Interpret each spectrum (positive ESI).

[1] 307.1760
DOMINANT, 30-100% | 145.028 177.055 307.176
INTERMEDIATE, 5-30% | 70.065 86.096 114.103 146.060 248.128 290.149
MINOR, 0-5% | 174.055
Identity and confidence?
[M+H]+ of C15H22N4O3: Feruloyl agmatine, COc1cc(C=CC(=O)NCCCCNC(=N)N)ccc1O, or an isomer much like it. Class: Cinnamic acids and derivatives. RT 7.9 min.
Chance of each structure for C15H22N4O3 [M+H]+: Feruloyl agmatine, COc1cc(C=CC(=O)NCCCCNC(=N)N)ccc1O 0.47 | COc1cc(C=CC(=O)NC(N)=NCCCCN)ccc1O 0.04 | none of these 0.49
Annotated peaks: m/z 307.176 precursor | m/z 290.149 C15H20N3O3+ (loss of NH3) | m/z 248.128 C14H18NO3+ (loss of CH5N3) | m/z 177.055 C10H9O3+ | m/z 174.055 C10H8NO2+ | m/z 146.060 C9H8NO+ | m/z 145.028 C9H5O2+ | m/z 114.103 C5H12N3+ | m/z 86.096 C5H12N+ | m/z 70.065 C4H8N+

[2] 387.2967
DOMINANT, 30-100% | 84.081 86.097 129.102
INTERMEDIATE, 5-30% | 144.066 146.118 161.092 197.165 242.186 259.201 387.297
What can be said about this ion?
C19H39N4O4+; most likely C19H38N4O4 as [M+H]+. No structure assigned. RT 7.9 min.
Annotated peaks: m/z 387.297 precursor | m/z 259.201 C13H27N2O3+ | m/z 242.186 C12H24N3O2+ | m/z 197.165 C11H21N2O+ | m/z 161.092 C6H13N2O3+ | m/z 146.118 C7H16NO2+ | m/z 144.066 C6H10NO3+ | m/z 129.102 C6H13N2O+ | m/z 86.097 C5H12N+ | m/z 84.081 C5H10N+

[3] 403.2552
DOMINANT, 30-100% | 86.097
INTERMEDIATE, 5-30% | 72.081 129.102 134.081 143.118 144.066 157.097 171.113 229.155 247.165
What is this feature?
C18H35N4O6+; most likely C18H34N4O6 as [M+H]+. No structure assigned. Class: Polypeptides. RT 7.9 min.
Annotated peaks: m/z 247.165 C11H23N2O4+ | m/z 229.155 C11H21N2O3+ | m/z 171.113 C8H15N2O2+ | m/z 157.097 C7H13N2O2+ | m/z 144.066 C6H10NO3+ | m/z 143.118 C7H15N2O+ | m/z 134.081 C5H12NO3+ | m/z 129.102 C6H13N2O+ | m/z 86.097 C5H12N+ | m/z 72.081 C4H10N+

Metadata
Species: Solanum lycopersicum
Mass spectrometer: Q Exactive
Material: Seed
Extract: methanol-water (1:1)
Method: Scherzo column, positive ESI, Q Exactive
Dataset: Tomato Endophyte Positive Mode
Repository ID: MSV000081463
